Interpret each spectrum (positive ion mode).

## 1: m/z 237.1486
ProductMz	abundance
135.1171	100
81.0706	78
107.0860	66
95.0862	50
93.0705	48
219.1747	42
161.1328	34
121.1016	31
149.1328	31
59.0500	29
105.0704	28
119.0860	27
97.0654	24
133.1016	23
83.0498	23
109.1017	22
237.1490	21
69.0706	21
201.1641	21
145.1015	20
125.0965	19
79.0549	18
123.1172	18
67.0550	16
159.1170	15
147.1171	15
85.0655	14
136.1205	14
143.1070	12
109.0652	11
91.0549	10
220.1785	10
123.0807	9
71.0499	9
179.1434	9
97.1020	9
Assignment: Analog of FA 12:3; mass difference +42.0106, +C2H2O. Formula C14H20O3, [M+H]+. Treat the relationship as a lead only. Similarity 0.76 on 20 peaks. It comes off at 771 s.
Peak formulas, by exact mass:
  67.0550 C5H7+ loss of C9H14O3
  69.0706 C5H9+ loss of C9H12O3
  79.0549 C6H7+ loss of C8H14O3
  81.0706 C6H9+ loss of C8H12O3
  83.0498 C5H7O+ loss of C9H14O2
  93.0705 C7H9+ loss of C7H12O3
  95.0862 C7H11+ loss of C7H10O3
  97.0654 C6H9O+ loss of C8H12O2
  105.0704 C8H9+ loss of C6H12O3
  107.0860 C8H11+ loss of C6H10O3
  109.0652 C7H9O+ loss of C7H12O2
  109.1017 C8H13+ loss of C6H8O3
  121.1016 C9H13+ loss of C5H8O3
  123.0807 C8H11O+ loss of C6H10O2
  125.0965 C8H13O+ loss of C6H8O2
  133.1016 C10H13+ loss of C4H8O3
  135.1171 C10H15+ loss of C4H6O3
  149.1328 C11H17+ loss of C3H4O3
  159.1170 C12H15+ loss of C2H6O3
  179.1434 C12H19O+ loss of C2H2O2
  237.1490 C14H21O3+ precursor

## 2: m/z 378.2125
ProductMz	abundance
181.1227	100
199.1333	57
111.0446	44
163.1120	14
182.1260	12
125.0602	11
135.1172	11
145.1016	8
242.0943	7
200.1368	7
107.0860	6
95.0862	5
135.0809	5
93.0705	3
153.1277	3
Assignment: Likely formula C17H28O8 ([M+NH4]+, ion C17H32NO8+). It comes off at 770 s.
Peak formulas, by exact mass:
  95.0862 C7H11+
  107.0860 C8H11+
  111.0446 C6H7O2+
  125.0602 C7H9O2+
  135.0809 C9H11O+
  135.1172 C10H15+
  145.1016 C11H13+
  163.1120 C11H15O+
  181.1227 C11H17O2+ loss of C6H15NO6
  199.1333 C11H19O3+ loss of C6H13NO5

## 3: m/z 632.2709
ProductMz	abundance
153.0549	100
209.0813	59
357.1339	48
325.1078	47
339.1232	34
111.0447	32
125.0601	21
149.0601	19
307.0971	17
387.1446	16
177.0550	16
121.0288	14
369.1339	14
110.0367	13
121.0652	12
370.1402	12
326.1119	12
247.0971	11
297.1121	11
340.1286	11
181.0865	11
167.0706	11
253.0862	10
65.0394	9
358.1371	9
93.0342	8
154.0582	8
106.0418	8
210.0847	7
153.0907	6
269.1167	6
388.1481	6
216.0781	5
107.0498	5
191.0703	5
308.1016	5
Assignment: Likely formula C32H38O12 ([M+NH4]+, ion C32H42NO12+). It comes off at 774 s.
Chance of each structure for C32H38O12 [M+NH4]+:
  buddlenol C, COc1cc(C(O)C(CO)Oc2c(OC)cc(C3OCC4C(c5cc(OC)c(O)c(OC)c5)OCC34)cc2OC)ccc1O (10%)
  other (90%)
Peak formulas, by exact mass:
  65.0394 C5H5+
  93.0342 C6H5O+
  107.0498 C7H7O+
  110.0367 C6H6O2+•
  111.0447 C6H7O2+
  121.0288 C7H5O2+
  121.0652 C8H9O+
  125.0601 C7H9O2+
  149.0601 C9H9O2+
  153.0549 C8H9O3+
  153.0907 C9H13O2+
  167.0706 C9H11O3+
  177.0550 C10H9O3+
  181.0865 C10H13O3+
  191.0703 C11H11O3+
  209.0813 C11H13O4+
  247.0971 C14H15O4+
  253.0862 C16H13O3+
  307.0971 C19H15O4+
  325.1078 C19H17O5+
  339.1232 C20H19O5+
  357.1339 C20H21O6+
  369.1339 C21H21O6+
  387.1446 C21H23O7+

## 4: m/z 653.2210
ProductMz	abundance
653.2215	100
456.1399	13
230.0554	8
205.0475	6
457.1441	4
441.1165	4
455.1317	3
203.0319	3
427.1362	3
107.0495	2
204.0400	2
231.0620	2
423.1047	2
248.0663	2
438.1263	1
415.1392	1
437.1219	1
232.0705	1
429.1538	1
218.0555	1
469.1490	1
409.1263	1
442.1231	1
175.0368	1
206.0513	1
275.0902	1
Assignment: Likely formula C32H38O13 ([M+Na]+, ion C32H38NaO13+). It comes off at 768 s.
Chance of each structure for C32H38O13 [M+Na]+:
  COc1cc(C(O)C(CO)Oc2c(OC)cc(C3OCC(C(=O)c4cc(OC)c(O)c(OC)c4)C3CO)cc2OC)ccc1O (18%)
  other (82%)
Peak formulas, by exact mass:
  107.0495 C7H7O+
  175.0368 C8H8NaO3+
  203.0319 C9H8NaO4+
  204.0400 C9H9NaO4+•
  205.0475 C9H10NaO4+
  230.0554 C11H11NaO4+•
  248.0663 C11H13NaO5+•
  275.0902 C13H16NaO5+
  409.1263 C21H22NaO7+
  415.1392 C20H24NaO8+
  429.1538 C21H26NaO8+
  437.1219 C22H22NaO8+
  441.1165 C21H22NaO9+
  456.1399 C22H25NaO9+•
  469.1490 C23H26NaO9+ loss of C9H12O4
  653.2215 C32H38NaO13+ precursor

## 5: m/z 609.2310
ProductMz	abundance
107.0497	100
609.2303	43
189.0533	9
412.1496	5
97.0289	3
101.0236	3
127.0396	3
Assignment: Likely formula C31H38O11 ([M+Na]+, ion C31H38NaO11+). It comes off at 777 s.
Peak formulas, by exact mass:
  107.0497 C7H7O+
  189.0533 C9H10NaO3+
  609.2303 C31H38NaO11+ precursor

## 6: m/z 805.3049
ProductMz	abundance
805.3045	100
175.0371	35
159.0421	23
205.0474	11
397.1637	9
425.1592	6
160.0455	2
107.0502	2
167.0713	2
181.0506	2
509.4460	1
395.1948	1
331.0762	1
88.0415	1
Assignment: Unassigned. It comes off at 774 s.

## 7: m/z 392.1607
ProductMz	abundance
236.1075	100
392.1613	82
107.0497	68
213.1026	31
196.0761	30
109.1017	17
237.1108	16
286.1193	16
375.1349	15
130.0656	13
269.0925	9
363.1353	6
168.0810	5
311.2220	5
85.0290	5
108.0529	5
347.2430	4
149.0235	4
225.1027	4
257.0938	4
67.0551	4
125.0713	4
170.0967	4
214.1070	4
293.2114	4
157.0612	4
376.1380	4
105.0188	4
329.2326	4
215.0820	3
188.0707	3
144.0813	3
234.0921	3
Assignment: Likely formula C22H21N3O4 ([M+H]+, ion C22H22N3O4+). It comes off at 776 s.
Peak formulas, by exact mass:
  85.0290 C4H5O2+
  107.0497 C7H7O+
  109.1017 C8H13+
  130.0656 C9H8N+
  149.0235 C8H5O3+
  168.0810 C12H10N+
  196.0761 C13H10NO+ loss of C9H12N2O3
  213.1026 C13H13N2O+ loss of C9H9NO3
  236.1075 C16H14NO+ loss of C6H8N2O3
  269.0925 C15H13N2O3+ loss of C7H9NO
  286.1193 C15H16N3O3+ loss of C7H6O
  363.1353 C21H19N2O4+ loss of CH3N
  375.1349 C22H19N2O4+ loss of NH3
  392.1613 C22H22N3O4+ precursor

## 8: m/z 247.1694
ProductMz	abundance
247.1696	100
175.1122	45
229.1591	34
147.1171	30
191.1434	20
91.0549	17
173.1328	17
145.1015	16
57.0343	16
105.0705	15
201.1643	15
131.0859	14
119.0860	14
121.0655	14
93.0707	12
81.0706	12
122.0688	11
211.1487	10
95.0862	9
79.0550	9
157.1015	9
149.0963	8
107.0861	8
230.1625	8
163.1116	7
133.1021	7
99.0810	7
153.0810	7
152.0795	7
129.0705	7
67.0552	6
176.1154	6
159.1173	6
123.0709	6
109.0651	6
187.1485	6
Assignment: Composition C16H23O2+; not identified further. It comes off at 771 s.
Peak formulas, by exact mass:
  57.0343 C3H5O+ loss of C13H18O
  67.0552 C5H7+ loss of C11H16O2
  79.0550 C6H7+ loss of C10H16O2
  81.0706 C6H9+ loss of C10H14O2
  91.0549 C7H7+ loss of C9H16O2
  93.0707 C7H9+ loss of C9H14O2
  95.0862 C7H11+ loss of C9H12O2
  99.0810 C6H11O+ loss of C10H12O
  105.0705 C8H9+ loss of C8H14O2
  107.0861 C8H11+ loss of C8H12O2
  109.0651 C7H9O+ loss of C9H14O
  119.0860 C9H11+ loss of C7H12O2
  121.0655 C8H9O+ loss of C8H14O
  129.0705 C10H9+ loss of C6H14O2
  131.0859 C10H11+ loss of C6H12O2
  133.1021 C10H13+ loss of C6H10O2
  145.1015 C11H13+ loss of C5H10O2
  147.1171 C11H15+ loss of C5H8O2
  149.0963 C10H13O+ loss of C6H10O
  157.1015 C12H13+ loss of C4H10O2
  159.1173 C12H15+ loss of C4H8O2
  163.1116 C11H15O+ loss of C5H8O
  173.1328 C13H17+ loss of C3H6O2
  175.1122 C12H15O+ loss of C4H8O
  187.1485 C14H19+ loss of C2H4O2
  191.1434 C13H19O+ loss of C3H4O
  201.1643 C15H21+ loss of CH2O2
  211.1487 C16H19+ loss of 2 H2O
  229.1591 C16H21O+ loss of H2O
  247.1696 C16H23O2+ precursor

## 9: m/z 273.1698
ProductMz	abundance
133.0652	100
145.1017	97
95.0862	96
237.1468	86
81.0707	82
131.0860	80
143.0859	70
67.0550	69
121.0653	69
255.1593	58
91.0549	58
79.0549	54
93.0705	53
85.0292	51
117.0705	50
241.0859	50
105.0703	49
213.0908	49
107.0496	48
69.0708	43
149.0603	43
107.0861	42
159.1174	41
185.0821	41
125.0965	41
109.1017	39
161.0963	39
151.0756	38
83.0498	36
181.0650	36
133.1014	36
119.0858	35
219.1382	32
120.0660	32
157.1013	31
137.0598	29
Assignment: Composition C14H25O5+; not identified further. It comes off at 771 s.
Peak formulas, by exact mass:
  67.0550 C5H7+
  69.0708 C5H9+
  79.0549 C6H7+ loss of C8H18O5
  81.0707 C6H9+ loss of C8H16O5
  83.0498 C5H7O+ loss of C9H18O4
  85.0292 C4H5O2+ loss of C10H20O3
  91.0549 C7H7+ loss of C7H18O5
  93.0705 C7H9+ loss of C7H16O5
  95.0862 C7H11+ loss of C7H14O5
  105.0703 C8H9+ loss of C6H16O5
  107.0496 C7H7O+ loss of C7H18O4
  107.0861 C8H11+ loss of C6H14O5
  109.1017 C8H13+ loss of C6H12O5
  117.0705 C9H9+ loss of C5H16O5
  119.0858 C9H11+ loss of C5H14O5
  121.0653 C8H9O+ loss of C6H16O4
  125.0965 C8H13O+ loss of C6H12O4
  131.0860 C10H11+ loss of C4H14O5
  133.0652 C9H9O+ loss of C5H16O4
  133.1014 C10H13+ loss of C4H12O5
  137.0598 C8H9O2+ loss of C6H16O3
  143.0859 C11H11+ loss of C3H14O5
  145.1017 C11H13+ loss of C3H12O5
  149.0603 C9H9O2+ loss of C5H16O3
  157.1013 C12H13+ loss of C2H12O5
  159.1174 C12H15+ loss of C2H10O5
  161.0963 C11H13O+ loss of C3H12O4
  185.0821 C9H13O4+ loss of C5H12O
  219.1382 C14H19O2+ loss of 3 H2O
  255.1593 C14H23O4+ loss of H2O

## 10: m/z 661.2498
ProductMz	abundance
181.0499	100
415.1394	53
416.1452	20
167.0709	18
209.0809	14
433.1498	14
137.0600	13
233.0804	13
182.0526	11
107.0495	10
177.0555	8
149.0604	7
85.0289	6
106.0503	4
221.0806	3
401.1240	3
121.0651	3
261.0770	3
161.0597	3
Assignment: Likely formula C33H40O14 ([M+H]+, ion C33H41O14+). It comes off at 778 s.
Peak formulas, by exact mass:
  85.0289 C4H5O2+
  107.0495 C7H7O+
  137.0600 C8H9O2+
  149.0604 C9H9O2+
  167.0709 C9H11O3+
  177.0555 C10H9O3+
  181.0499 C9H9O4+
  209.0809 C11H13O4+
  415.1394 C22H23O8+
  433.1498 C22H25O9+

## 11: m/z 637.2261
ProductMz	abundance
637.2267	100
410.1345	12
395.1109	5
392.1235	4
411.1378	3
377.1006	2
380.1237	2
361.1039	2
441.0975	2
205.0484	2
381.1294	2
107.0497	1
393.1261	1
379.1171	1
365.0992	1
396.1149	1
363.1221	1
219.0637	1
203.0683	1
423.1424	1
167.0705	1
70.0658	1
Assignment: Likely formula C32H38O12 ([M+Na]+, ion C32H38NaO12+). It comes off at 773 s.
Chance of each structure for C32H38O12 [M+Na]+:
  COc1cc(C(O)C(CO)Oc2c(OC)cc(C3Oc4c(OC)cc(C=CCO)cc4C3CO)cc2OC)cc(OC)c1O (in silico) (19%)
  other (81%)
Peak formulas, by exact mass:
  107.0497 C7H7O+
  167.0705 C9H11O3+
  203.0683 C10H12NaO3+
  205.0484 C9H10NaO4+
  219.0637 C10H12NaO4+
  363.1221 C20H20NaO5+
  377.1006 C20H18NaO6+
  379.1171 C20H20NaO6+
  380.1237 C20H21NaO6+•
  392.1235 C21H21NaO6+•
  395.1109 C20H20NaO7+
  410.1345 C21H23NaO7+•
  423.1424 C22H24NaO7+
  637.2267 C32H38NaO12+ precursor

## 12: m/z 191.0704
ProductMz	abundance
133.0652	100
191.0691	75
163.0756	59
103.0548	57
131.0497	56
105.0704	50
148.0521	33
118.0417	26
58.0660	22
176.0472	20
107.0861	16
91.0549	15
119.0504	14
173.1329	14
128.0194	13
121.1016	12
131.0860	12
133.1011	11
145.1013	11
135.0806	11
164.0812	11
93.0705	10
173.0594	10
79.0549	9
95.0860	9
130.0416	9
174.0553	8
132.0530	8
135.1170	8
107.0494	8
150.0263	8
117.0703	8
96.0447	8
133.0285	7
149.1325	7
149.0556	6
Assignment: No annotation. It comes off at 768 s.

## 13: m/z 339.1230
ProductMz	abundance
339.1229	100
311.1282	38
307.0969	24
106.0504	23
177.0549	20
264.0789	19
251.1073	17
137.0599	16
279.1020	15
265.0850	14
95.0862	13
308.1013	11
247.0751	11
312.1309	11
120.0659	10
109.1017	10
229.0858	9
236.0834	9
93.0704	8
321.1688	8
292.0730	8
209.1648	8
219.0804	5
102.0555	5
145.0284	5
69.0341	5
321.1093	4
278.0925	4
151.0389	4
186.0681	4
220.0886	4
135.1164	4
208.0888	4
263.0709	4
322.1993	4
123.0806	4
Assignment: Composition C20H19O5+; not identified further. It comes off at 775 s.
Peak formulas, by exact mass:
  69.0341 C4H5O+
  93.0704 C7H9+
  95.0862 C7H11+
  109.1017 C8H13+
  123.0806 C8H11O+
  137.0599 C8H9O2+
  145.0284 C9H5O2+ loss of C11H14O3
  151.0389 C8H7O3+ loss of C12H12O2
  177.0549 C10H9O3+ loss of C10H10O2
  186.0681 C12H10O2+•
  208.0888 C15H12O+•
  219.0804 C16H11O+ loss of C4H8O4
  220.0886 C16H12O+•
  236.0834 C16H12O2+•
  251.1073 C17H15O2+ loss of C3H4O3
  263.0709 C17H11O3+ loss of C3H8O2
  264.0789 C17H12O3+•
  279.1020 C18H15O3+ loss of C2H4O2
  307.0969 C19H15O4+ loss of CH4O
  311.1282 C19H19O4+ loss of CO
  339.1229 C20H19O5+ precursor

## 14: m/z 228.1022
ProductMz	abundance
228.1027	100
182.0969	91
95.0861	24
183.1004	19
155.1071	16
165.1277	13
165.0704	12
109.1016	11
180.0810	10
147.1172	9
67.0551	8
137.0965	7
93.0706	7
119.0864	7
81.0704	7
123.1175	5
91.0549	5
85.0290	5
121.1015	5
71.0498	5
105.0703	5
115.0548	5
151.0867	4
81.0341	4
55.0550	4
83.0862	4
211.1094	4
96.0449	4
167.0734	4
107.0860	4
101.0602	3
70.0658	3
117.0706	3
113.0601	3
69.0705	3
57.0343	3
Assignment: Ion formula probably C14H14NO2+. It comes off at 777 s.
Peak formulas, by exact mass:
  55.0550 C4H7+ loss of C10H7NO2
  67.0551 C5H7+ loss of C9H7NO2
  71.0498 C4H7O+ loss of C10H7NO
  81.0341 C5H5O+ loss of C9H9NO
  81.0704 C6H9+ loss of C8H5NO2
  85.0290 C4H5O2+ loss of C10H9N
  91.0549 C7H7+ loss of C7H7NO2
  93.0706 C7H9+ loss of C7H5NO2
  96.0449 C5H6NO+ loss of C9H8O
  105.0703 C8H9+ loss of C6H5NO2
  115.0548 C9H7+ loss of C5H7NO2
  119.0864 C9H11+ loss of C5H3NO2
  165.0704 C13H9+ loss of CH5NO2
  180.0810 C13H10N+ loss of CH4O2
  182.0969 C13H12N+ loss of CH2O2
  228.1027 C14H14NO2+ precursor

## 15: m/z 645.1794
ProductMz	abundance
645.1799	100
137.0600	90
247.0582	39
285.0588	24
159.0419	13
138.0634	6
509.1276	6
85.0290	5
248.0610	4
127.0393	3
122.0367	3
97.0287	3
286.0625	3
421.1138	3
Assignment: Likely formula C29H34O15 ([M+Na]+, ion C29H34NaO15+). It comes off at 771 s.
Peak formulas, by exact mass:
  85.0290 C4H5O2+
  137.0600 C8H9O2+
  159.0419 C8H8NaO2+
  247.0582 C11H12NaO5+
  285.0588 C10H14NaO8+
  509.1276 C21H26NaO13+ loss of C8H8O2
  645.1799 C29H34NaO15+ precursor

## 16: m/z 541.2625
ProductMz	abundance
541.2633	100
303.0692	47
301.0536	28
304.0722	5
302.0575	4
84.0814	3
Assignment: Likely formula C25H42O11 ([M+Na]+, ion C25H42NaO11+). It comes off at 777 s.
Peak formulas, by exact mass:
  301.0536 C10H14NaO9+
  303.0692 C10H16NaO9+
  541.2633 C25H42NaO11+ precursor

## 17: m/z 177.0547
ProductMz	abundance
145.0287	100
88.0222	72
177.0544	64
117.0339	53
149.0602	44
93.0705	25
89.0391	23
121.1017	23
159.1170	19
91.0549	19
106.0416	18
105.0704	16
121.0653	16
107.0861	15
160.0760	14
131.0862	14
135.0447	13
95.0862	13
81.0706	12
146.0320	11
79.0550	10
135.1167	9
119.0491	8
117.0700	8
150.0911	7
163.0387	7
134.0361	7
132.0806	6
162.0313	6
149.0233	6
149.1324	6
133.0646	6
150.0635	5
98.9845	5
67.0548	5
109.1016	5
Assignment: Composition C10H9O3+; not identified further. It comes off at 768 s.
Peak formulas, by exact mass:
  79.0550 C6H7+ loss of C4H2O3
  89.0391 C7H5+ loss of C3H4O3
  91.0549 C7H7+ loss of C3H2O3
  93.0705 C7H9+ loss of C3O3
  105.0704 C8H9+ loss of C2O3
  106.0416 C7H6O+•
  117.0339 C8H5O+ loss of C2H4O2
  119.0491 C8H7O+ loss of C2H2O2
  121.0653 C8H9O+ loss of C2O2
  133.0646 C9H9O+ loss of CO2
  135.0447 C8H7O2+ loss of C2H2O
  145.0287 C9H5O2+ loss of CH4O
  149.0233 C8H5O3+ loss of C2H4
  149.0602 C9H9O2+ loss of CO
  177.0544 C10H9O3+ precursor

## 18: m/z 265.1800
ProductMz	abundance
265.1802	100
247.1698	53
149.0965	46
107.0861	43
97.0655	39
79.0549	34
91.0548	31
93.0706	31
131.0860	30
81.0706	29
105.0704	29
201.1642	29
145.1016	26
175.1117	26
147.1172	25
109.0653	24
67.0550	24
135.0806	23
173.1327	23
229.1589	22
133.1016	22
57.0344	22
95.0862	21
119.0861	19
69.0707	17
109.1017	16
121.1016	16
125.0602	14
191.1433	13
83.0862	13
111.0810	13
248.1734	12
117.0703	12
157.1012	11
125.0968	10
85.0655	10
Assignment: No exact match. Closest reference: FA 18:2;O3 ([M+H-2H2O]+ 293.2111), shifted by -28.0313 (-C2H4). Ion formula C16H25O3+. Treat the relationship as a lead only. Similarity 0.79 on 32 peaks. It comes off at 771 s.
Peak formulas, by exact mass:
  67.0550 C5H7+ loss of C11H18O3
  69.0707 C5H9+ loss of C11H16O3
  79.0549 C6H7+ loss of C10H18O3
  81.0706 C6H9+ loss of C10H16O3
  83.0862 C6H11+ loss of C10H14O3
  91.0548 C7H7+ loss of C9H18O3
  93.0706 C7H9+ loss of C9H16O3
  95.0862 C7H11+ loss of C9H14O3
  97.0655 C6H9O+ loss of C10H16O2
  105.0704 C8H9+ loss of C8H16O3
  107.0861 C8H11+ loss of C8H14O3
  109.0653 C7H9O+ loss of C9H16O2
  109.1017 C8H13+ loss of C8H12O3
  117.0703 C9H9+ loss of C7H16O3
  119.0861 C9H11+ loss of C7H14O3
  121.1016 C9H13+ loss of C7H12O3
  125.0968 C8H13O+ loss of C8H12O2
  131.0860 C10H11+ loss of C6H14O3
  133.1016 C10H13+ loss of C6H12O3
  135.0806 C9H11O+ loss of C7H14O2
  145.1016 C11H13+ loss of C5H12O3
  147.1172 C11H15+ loss of C5H10O3
  149.0965 C10H13O+ loss of C6H12O2
  173.1327 C13H17+ loss of C3H8O3
  201.1642 C15H21+ loss of CH2O2 + H2O
  229.1589 C16H21O+ loss of 2 H2O
  247.1698 C16H23O2+ loss of H2O
  265.1802 C16H25O3+ precursor

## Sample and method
Species: Cyrtopodium glutiniferum
MS platform: Q Exactive Plus
Preparation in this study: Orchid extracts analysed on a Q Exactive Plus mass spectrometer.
Project: Cyrtopodium glutiniferum Atlantic Forest
